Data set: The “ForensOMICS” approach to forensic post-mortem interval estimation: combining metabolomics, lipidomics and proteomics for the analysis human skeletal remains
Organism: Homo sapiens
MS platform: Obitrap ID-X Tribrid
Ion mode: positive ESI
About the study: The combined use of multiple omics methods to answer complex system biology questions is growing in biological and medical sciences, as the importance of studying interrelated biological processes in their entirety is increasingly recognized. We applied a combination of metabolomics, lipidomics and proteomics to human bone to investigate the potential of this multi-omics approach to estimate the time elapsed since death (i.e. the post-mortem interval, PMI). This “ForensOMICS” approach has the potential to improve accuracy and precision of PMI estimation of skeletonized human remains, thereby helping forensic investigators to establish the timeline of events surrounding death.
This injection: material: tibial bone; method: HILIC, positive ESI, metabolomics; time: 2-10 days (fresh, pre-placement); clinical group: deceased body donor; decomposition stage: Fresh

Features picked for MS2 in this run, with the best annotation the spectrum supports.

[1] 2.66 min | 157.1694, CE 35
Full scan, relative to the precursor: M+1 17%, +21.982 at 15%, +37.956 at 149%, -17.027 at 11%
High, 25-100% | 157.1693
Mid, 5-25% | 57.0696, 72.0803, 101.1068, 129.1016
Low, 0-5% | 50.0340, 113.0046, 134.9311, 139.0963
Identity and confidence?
C9H21N2+; most likely C9H20N2 as [M+H]+. No structure assigned. Confidence 0.92.
Fragment ions: m/z 157.1693 precursor; m/z 101.1068 C5H13N2+ (C4H8 lost); m/z 72.0803 C4H10N+ (C5H11N lost); m/z 57.0696 C4H9+ (C5H12N2 lost)

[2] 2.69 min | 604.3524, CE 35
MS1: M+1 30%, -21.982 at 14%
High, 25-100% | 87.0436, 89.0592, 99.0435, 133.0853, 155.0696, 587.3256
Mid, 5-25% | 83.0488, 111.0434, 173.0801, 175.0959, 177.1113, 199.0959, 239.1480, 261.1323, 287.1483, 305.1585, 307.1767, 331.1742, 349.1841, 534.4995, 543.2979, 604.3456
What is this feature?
C26H54NO14+; most likely C26H50O14 as [M+NH4]+. No structure assigned. Confidence 0.94.
Fragment ions: m/z 604.3456 precursor; m/z 587.3256 C26H51O14+ (NH3 lost); m/z 543.2979 C24H47O13+ (C2H7NO lost); m/z 331.1742 C16H27O7+; m/z 305.1585 C14H25O7+; m/z 287.1483 C14H23O6+; m/z 261.1323 C12H21O6+; m/z 239.1480 C10H23O6+; m/z 199.0959 C10H15O4+; m/z 177.1113 C8H17O4+; m/z 175.0959 C8H15O4+; m/z 173.0801 C8H13O4+; m/z 155.0696 C8H11O3+; m/z 133.0853 C6H13O3+; m/z 111.0434 C6H7O2+; m/z 99.0435 C5H7O2+; m/z 89.0592 C4H9O2+; m/z 87.0436 C4H7O2+; m/z 83.0488 C5H7O+

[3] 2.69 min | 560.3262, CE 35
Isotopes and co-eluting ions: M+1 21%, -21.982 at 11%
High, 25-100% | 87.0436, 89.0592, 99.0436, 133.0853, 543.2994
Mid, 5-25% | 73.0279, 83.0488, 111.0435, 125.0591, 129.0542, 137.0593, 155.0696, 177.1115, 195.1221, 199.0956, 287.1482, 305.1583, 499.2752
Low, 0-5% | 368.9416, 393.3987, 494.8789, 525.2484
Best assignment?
C24H50NO13+; most likely C24H46O13 as [M+NH4]+. No structure assigned. Confidence 0.95.
Fragment ions: m/z 543.2994 C24H47O13+ (NH3 lost); m/z 305.1583 C14H25O7+; m/z 287.1482 C14H23O6+; m/z 199.0956 C10H15O4+; m/z 195.1221 C8H19O5+; m/z 177.1115 C8H17O4+; m/z 155.0696 C8H11O3+; m/z 137.0593 C8H9O2+; m/z 133.0853 C6H13O3+; m/z 129.0542 C6H9O3+; m/z 125.0591 C7H9O2+; m/z 111.0435 C6H7O2+; m/z 99.0436 C5H7O2+; m/z 89.0592 C4H9O2+; m/z 87.0436 C4H7O2+; m/z 83.0488 C5H7O+; m/z 73.0279 C3H5O2+

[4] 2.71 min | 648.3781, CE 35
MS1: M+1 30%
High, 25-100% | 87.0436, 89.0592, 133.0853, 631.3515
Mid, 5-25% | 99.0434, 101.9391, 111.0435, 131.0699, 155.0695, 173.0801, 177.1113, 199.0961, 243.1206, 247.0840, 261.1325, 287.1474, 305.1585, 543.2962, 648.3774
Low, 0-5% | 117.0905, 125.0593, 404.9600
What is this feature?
C28H58NO15+; most likely C28H54O15 as [M+NH4]+. No structure assigned. Confidence 0.92.
Fragment ions: m/z 648.3774 precursor; m/z 631.3515 C28H55O15+ (NH3 lost); m/z 543.2962 C24H47O13+ (C4H11NO2 lost); m/z 305.1585 C14H25O7+; m/z 287.1474 C14H23O6+; m/z 261.1325 C12H21O6+; m/z 243.1206 C12H19O5+; m/z 199.0961 C10H15O4+; m/z 177.1113 C8H17O4+; m/z 173.0801 C8H13O4+; m/z 155.0695 C8H11O3+; m/z 133.0853 C6H13O3+; m/z 131.0699 C6H11O3+; m/z 125.0593 C7H9O2+; m/z 117.0905 C6H13O2+; m/z 111.0435 C6H7O2+; m/z 99.0434 C5H7O2+; m/z 89.0592 C4H9O2+; m/z 87.0436 C4H7O2+
Chance of each structure for C28H54O15 [M+NH4]+: OCCOCCOCCOCCOCCOCCOC1COC2C(OCCOCCOCCOCCOCCO)COC12 (in silico), p=0.08; O=C(O)CCCCC(=O)OCCOCCOCCOCCOCCOCCOCCOCCOCCOCCOCCO, p=0.05; none of these, p=0.87

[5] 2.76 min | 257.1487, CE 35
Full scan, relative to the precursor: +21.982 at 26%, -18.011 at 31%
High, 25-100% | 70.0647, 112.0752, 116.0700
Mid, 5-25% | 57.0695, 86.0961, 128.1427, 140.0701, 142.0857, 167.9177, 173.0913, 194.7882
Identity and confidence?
C12H21N2O4+; most likely C12H20N2O4 as [M+H]+. No structure assigned. Likely class: Carboxylic acids and derivatives. Confidence 1.00.
Fragment ions: m/z 173.0913 C7H13N2O3+ (C5H8O lost); m/z 142.0857 C7H12NO2+ (C5H9NO2 lost); m/z 140.0701 C7H10NO2+ (C5H11NO2 lost); m/z 128.1427 C8H18N+ (C4H3NO4 lost); m/z 116.0700 C5H10NO2+ (C7H11NO2 lost); m/z 112.0752 C6H10NO+ (C6H11NO3 lost); m/z 86.0961 C5H12N+ (C7H9NO4 lost); m/z 70.0647 C4H8N+ (C8H13NO4 lost); m/z 57.0695 C4H9+
Chance of each structure for C12H20N2O4 [M+H]+: CC(C)CC(=O)NCC(=O)N1CCCC1C(=O)O (in silico), p=0.07; CCCCC(=O)NCC(=O)N1CCCC1C(=O)O (in silico), p=0.03; none of these, p=0.90

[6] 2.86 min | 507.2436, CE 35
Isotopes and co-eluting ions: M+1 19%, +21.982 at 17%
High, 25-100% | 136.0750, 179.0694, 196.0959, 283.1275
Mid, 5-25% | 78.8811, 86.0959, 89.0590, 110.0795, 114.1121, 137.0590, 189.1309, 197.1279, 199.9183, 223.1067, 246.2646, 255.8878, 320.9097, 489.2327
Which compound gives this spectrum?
C24H35N4O8+; most likely C24H34N4O8 as [M+H]+. No structure assigned. Confidence 0.95.
Fragment ions: m/z 489.2327 C24H33N4O7+ (H2O lost); m/z 283.1275 C13H19N2O5+; m/z 223.1067 C11H15N2O3+; m/z 197.1279 C10H17N2O2+; m/z 196.0959 C10H14NO3+; m/z 179.0694 C10H11O3+; m/z 137.0590 C8H9O2+; m/z 136.0750 C8H10NO+; m/z 89.0590 C4H9O2+; m/z 86.0959 C5H12N+
Chance of each structure for C24H34N4O8 [M+H]+: COC(=O)C(Cc1ccc(O)cc1)NC(=O)C(CO)NC(=O)C(CC(C)C)NC(=O)C1CCC(=O)N1 (in silico), p=0.07; CCC(C)C(NC(=O)C1CCC(=O)N1)C(=O)NC(CO)C(=O)NC(Cc1ccc(O)cc1)C(=O)OC (in silico), p=0.04; none of these, p=0.89

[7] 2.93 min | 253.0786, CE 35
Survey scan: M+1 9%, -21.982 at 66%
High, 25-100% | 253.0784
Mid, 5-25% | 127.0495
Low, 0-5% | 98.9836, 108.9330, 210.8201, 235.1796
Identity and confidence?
C9H14N2NaO5+; most likely C9H14N2O5 as [M+Na]+. No structure assigned. Another ion of the same compound would help confirm this. Confidence 0.91.
Fragment ions: m/z 253.0784 precursor; m/z 127.0495 C5H7N2O2+ (C4H7NaO3 lost)

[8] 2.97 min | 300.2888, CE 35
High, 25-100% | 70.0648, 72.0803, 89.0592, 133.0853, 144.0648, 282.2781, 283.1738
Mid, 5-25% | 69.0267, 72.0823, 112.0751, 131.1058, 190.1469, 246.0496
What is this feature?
The ion is C18H38NO2+. Confidence 0.98.
Fragment ions: m/z 282.2781 C18H36NO+ (H2O lost); m/z 131.1058 C7H15O2+ (C11H23N lost); m/z 112.0751 C6H10NO+ (C12H28O lost); m/z 72.0803 C4H10N+; m/z 70.0648 C4H8N+

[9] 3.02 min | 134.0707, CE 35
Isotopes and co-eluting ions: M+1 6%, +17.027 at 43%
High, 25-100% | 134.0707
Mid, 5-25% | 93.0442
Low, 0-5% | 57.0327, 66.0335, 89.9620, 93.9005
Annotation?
The ion is C7H8N3+. Confidence 0.97.
Fragment ions: m/z 134.0707 precursor; m/z 93.0442 C5H5N2+ (C2H3N lost); m/z 66.0335 C4H4N+ (C3H4N2 lost)

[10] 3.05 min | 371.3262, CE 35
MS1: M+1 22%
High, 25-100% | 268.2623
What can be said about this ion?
[M]+, C21H43N2O3, C[N+](C)(CCCNC(=O)CCCCCCCCCCCCC)CC(=O)O, Myristamidopropyl betaine [level 2] The spectrum does not place double bonds or branches.
Fragment ions: m/z 268.2623 C17H34NO+ (C4H9NO2 lost)

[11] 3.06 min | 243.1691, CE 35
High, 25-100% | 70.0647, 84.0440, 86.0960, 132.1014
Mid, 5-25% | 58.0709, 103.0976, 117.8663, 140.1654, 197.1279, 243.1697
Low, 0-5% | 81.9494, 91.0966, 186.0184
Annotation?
C12H23N2O3+; most likely C12H22N2O3 as [M+H]+. No structure assigned. Confidence 0.90.
Fragment ions: m/z 243.1697 precursor; m/z 197.1279 C10H17N2O2+ (C2H6O lost); m/z 132.1014 C6H14NO2+ (C6H9NO lost); m/z 86.0960 C5H12N+ (C7H11NO3 lost); m/z 84.0440 C4H6NO+ (C8H17NO2 lost); m/z 70.0647 C4H8N+ (C8H15NO3 lost)

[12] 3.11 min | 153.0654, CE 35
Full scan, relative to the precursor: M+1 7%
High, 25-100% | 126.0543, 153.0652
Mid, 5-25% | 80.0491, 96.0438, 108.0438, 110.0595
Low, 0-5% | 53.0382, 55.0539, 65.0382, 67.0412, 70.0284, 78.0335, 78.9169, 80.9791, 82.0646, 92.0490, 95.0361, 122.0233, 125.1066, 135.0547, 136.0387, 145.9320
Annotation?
N1-Methyl-2-pyridone-5-carboxamide, Cn1cc(C(N)=O)ccc1=O; C7H8N2O2, [M+H]+. No standard was run. Likely class: Pyridines and derivatives. Confidence 0.95.
Fragment ions: m/z 153.0652 precursor; m/z 136.0387 C7H6NO2+ (NH3 lost); m/z 135.0547 C7H7N2O+ (H2O lost); m/z 126.0543 C6H8NO2+ (HCN lost); m/z 122.0233 C6H4NO2+ (CH5N lost); m/z 110.0595 C6H8NO+ (HNCO lost); m/z 108.0438 C6H6NO+ (CH3NO lost); m/z 96.0438 C5H6NO+ (C2H3NO lost); m/z 92.0490 C6H6N+ (CH3NO2 lost); m/z 82.0646 C5H8N+ (C2HNO2 lost); m/z 80.0491 C5H6N+ (C2H3NO2 lost); m/z 78.0335 C5H4N+ (C2H5NO2 lost); m/z 70.0284 C3H4NO+ (C4H5NO lost); m/z 65.0382 C5H5+ (C2H4N2O2 lost); m/z 55.0539 C4H7+ (C3H2N2O2 lost); m/z 53.0382 C4H5+ (C3H4N2O2 lost)
Chance of each structure for C7H8N2O2 [M+H]+: N1-Methyl-2-pyridone-5-carboxamide, Cn1cc(C(N)=O)ccc1=O, p=0.95; none of these, p=0.05

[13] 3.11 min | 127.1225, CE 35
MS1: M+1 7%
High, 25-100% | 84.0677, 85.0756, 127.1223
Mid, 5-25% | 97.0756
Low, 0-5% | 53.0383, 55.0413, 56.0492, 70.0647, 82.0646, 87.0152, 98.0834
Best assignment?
The ion is C7H15N2+. Confidence 1.00.
Fragment ions: m/z 127.1223 precursor; m/z 97.0756 C5H9N2+ (C2H6 lost); m/z 85.0756 C4H9N2+ (C3H6 lost); m/z 82.0646 C5H8N+ (C2H7N lost); m/z 70.0647 C4H8N+ (C3H7N lost); m/z 56.0492 C3H6N+ (C4H9N lost); m/z 53.0383 C4H5+ (C3H10N2 lost)

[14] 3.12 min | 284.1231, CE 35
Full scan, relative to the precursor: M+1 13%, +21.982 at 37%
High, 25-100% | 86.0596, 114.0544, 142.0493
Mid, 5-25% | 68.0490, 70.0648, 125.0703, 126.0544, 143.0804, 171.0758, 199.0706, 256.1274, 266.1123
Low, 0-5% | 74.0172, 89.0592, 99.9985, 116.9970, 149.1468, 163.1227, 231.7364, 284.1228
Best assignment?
The ion is C12H18N3O5+. Confidence 1.00.
Fragment ions: m/z 284.1228 precursor; m/z 266.1123 C12H16N3O4+ (H2O lost); m/z 256.1274 C11H18N3O4+ (CO lost); m/z 199.0706 C8H11N2O4+ (C4H7NO lost); m/z 171.0758 C7H11N2O3+ (C5H7NO2 lost); m/z 143.0804 C6H11N2O2+ (C6H7NO3 lost); m/z 142.0493 C6H8NO3+ (C6H10N2O2 lost); m/z 126.0544 C6H8NO2+ (C6H10N2O3 lost); m/z 125.0703 C6H9N2O+ (C6H9NO4 lost); m/z 114.0544 C5H8NO2+ (C7H10N2O3 lost); m/z 89.0592 C4H9O2+ (C8H9N3O3 lost); m/z 86.0596 C4H8NO+ (C8H10N2O4 lost); m/z 70.0648 C4H8N+; m/z 68.0490 C4H6N+

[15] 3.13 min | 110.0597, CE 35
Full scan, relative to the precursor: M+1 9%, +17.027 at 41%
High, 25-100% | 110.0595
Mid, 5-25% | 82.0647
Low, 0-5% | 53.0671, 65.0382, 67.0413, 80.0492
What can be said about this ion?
The ion is C6H8NO+. May be an in-source fragment. Confidence 1.00.
Fragment ions: m/z 110.0595 precursor; m/z 82.0647 C5H8N+ (CO lost); m/z 80.0492 C5H6N+ (CH2O lost); m/z 65.0382 C5H5+ (CH3NO lost)

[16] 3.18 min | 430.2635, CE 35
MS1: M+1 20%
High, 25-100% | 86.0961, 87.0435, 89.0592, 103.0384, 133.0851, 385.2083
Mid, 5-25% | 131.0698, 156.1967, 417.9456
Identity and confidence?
The ion is C18H40NO10+. Confidence 0.97.
Fragment ions: m/z 133.0851 C6H13O3+; m/z 131.0698 C6H11O3+; m/z 103.0384 C4H7O3+; m/z 89.0592 C4H9O2+; m/z 87.0435 C4H7O2+

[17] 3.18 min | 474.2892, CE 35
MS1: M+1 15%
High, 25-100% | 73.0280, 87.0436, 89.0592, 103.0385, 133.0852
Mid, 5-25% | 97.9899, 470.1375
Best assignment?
C20H44NO11+; most likely C20H40O11 as [M+NH4]+. No structure assigned. Confidence 0.98.
Fragment ions: m/z 133.0852 C6H13O3+; m/z 103.0385 C4H7O3+; m/z 89.0592 C4H9O2+; m/z 87.0436 C4H7O2+; m/z 73.0280 C3H5O2+
Chance of each structure for C20H40O11 [M+NH4]+: CCOC(=O)COCCOCCOCCOCCOCCOCCOCCOCCO (in silico), p=0.13; COC(=O)CCOCCOCCOCCOCCOCCOCCOCCOCCO, p=0.06; none of these, p=0.81

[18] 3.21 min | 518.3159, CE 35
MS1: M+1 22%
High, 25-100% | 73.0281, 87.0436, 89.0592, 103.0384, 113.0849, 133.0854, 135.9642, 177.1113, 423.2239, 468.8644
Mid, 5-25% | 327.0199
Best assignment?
C22H48NO12+; most likely C22H44O12 as [M+NH4]+. No structure assigned. Confidence 0.90.
Fragment ions: m/z 177.1113 C8H17O4+; m/z 133.0854 C6H13O3+; m/z 103.0384 C4H7O3+; m/z 89.0592 C4H9O2+; m/z 87.0436 C4H7O2+; m/z 73.0281 C3H5O2+
Chance of each structure: COC(=O)CCOCCOCCOCCOCCOCCOCCOCCOCCOCCO as [M+NH4]+, p=0.10; OCCOCCOCCOCCOCCOC=COCCOCCOCCOCCOCCO as [M+NH4]+ (in silico), p=0.07; NOCCOCCOCCOCCOCCOCCOCCOCCOCCOCCOCCO as [M+H]+, p=0.03; none of these, p=0.80

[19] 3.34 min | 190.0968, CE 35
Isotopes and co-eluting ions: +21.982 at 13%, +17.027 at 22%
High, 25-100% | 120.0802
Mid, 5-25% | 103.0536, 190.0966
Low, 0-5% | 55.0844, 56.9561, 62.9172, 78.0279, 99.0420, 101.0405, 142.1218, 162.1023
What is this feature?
C10H12N3O+; most likely C10H11N3O as [M+H]+. No structure assigned. Confidence 0.96.
Fragment ions: m/z 190.0966 precursor; m/z 162.1023 C9H12N3+ (CO lost); m/z 120.0802 C8H10N+ (C2H2N2O lost); m/z 103.0536 C8H7+ (C2H5N3O lost)
Chance of each structure for C10H11N3O [M+H]+: 2-amino-4-benzyl-1,4-dihydroimidazol-5-one, NC1=NC(Cc2ccccc2)C(=O)N1, p=0.13; none of these, p=0.87

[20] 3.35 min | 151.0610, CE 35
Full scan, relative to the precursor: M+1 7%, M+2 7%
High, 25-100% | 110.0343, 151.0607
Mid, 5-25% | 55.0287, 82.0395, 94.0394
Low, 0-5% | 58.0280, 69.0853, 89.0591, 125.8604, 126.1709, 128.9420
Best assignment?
The ion is C6H7N4O+. Confidence 1.00.
Fragment ions: m/z 151.0607 precursor; m/z 110.0343 C4H4N3O+ (C2H3N lost); m/z 94.0394 C4H4N3+ (C2H3NO lost); m/z 82.0395 C3H4N3+ (C3H3NO lost); m/z 58.0280 C2H4NO+ (C4H3N3 lost); m/z 55.0287 C2H3N2+ (C4H4N2O lost)

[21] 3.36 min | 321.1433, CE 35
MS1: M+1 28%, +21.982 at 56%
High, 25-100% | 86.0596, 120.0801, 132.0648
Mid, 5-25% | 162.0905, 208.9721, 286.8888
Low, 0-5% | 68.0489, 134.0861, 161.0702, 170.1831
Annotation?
C16H21N2O5+; most likely C16H20N2O5 as [M+H]+. No structure assigned. Likely class: Carboxylic acids and derivatives. Confidence 0.99.
Fragment ions: m/z 162.0905 C10H12NO+ (C6H9NO4 lost); m/z 161.0702 C9H9N2O+ (C7H12O4 lost); m/z 132.0648 C5H10NO3+ (C11H11NO2 lost); m/z 120.0801 C8H10N+; m/z 86.0596 C4H8NO+; m/z 68.0489 C4H6N+
Chance of each structure for C16H20N2O5 [M+H]+: CC(=O)NC(Cc1ccccc1)C(=O)N1CC(O)CC1C(=O)O (in silico), p=0.23; none of these, p=0.77

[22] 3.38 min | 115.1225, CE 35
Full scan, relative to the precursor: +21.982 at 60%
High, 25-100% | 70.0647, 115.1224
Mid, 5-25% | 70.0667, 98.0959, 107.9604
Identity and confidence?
The ion is C6H15N2+. Confidence 1.00.
Fragment ions: m/z 115.1224 precursor; m/z 98.0959 C6H12N+ (NH3 lost); m/z 70.0647 C4H8N+ (C2H7N lost)
Chance of each structure for C6H14N2 [M+H]+: 2-Piperidinemethanamine, NCC1CCCCN1, p=0.08; 3-N-ethylbut-2-ene-2,3-diamine, CCNC(C)=C(C)N, p=0.05; 1-N'-ethylbut-1-ene-1,1-diamine, CCC=C(N)NCC, p=0.05; none of these, p=0.82

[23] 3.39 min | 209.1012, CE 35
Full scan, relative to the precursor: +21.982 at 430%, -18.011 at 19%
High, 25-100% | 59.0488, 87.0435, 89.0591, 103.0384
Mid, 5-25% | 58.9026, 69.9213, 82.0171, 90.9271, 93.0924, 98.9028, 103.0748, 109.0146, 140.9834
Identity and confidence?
The ion is C8H17O6+. Confidence 0.99.
Fragment ions: m/z 103.0748 C5H11O2+ (C3H6O4 lost); m/z 103.0384 C4H7O3+ (C4H10O3 lost); m/z 89.0591 C4H9O2+ (C4H8O4 lost); m/z 87.0435 C4H7O2+ (C4H10O4 lost); m/z 59.0488 C3H7O+ (C5H10O5 lost)

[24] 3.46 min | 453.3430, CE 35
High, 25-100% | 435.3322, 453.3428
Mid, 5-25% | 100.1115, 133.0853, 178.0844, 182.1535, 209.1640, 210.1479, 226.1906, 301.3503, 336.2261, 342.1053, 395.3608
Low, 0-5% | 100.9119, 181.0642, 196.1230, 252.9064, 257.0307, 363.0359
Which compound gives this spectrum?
The ion is C24H45N4O4+. Likely class: Lactams. Confidence 1.00.
Fragment ions: m/z 453.3428 precursor; m/z 435.3322 C24H43N4O3+ (H2O lost); m/z 336.2261 C18H30N3O3+ (C6H15NO lost); m/z 226.1906 C12H24N3O+; m/z 210.1479 C12H20NO2+; m/z 209.1640 C12H21N2O+; m/z 196.1230 C15H16+•; m/z 182.1535 C11H20NO+; m/z 181.0642 C13H9O+; m/z 100.1115 C6H14N+

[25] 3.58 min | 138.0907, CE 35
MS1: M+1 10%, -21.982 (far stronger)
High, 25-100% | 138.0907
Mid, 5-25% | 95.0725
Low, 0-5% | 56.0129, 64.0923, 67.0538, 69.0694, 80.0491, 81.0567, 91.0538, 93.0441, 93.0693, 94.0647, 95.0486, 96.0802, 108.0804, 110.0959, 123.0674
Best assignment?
C8H12NO+; most likely C8H11NO as [M+H]+. No structure assigned. Likely class: Pyridines and derivatives. Confidence 0.98.
Fragment ions: m/z 138.0907 precursor; m/z 123.0674 C7H9NO+•; m/z 110.0959 C7H12N+ (CO lost); m/z 108.0804 C7H10N+ (CH2O lost); m/z 96.0802 C6H10N+ (C2H2O lost); m/z 95.0486 C6H7O+ (C2H5N lost); m/z 94.0647 C6H8N+ (C2H4O lost); m/z 93.0693 C7H9+ (CH3NO lost); m/z 91.0538 C7H7+ (CH5NO lost); m/z 80.0491 C5H6N+ (C3H6O lost); m/z 69.0694 C5H9+ (C3H3NO lost); m/z 67.0538 C5H7+ (C3H5NO lost); m/z 56.0129 C2H2NO+ (C6H10 lost)
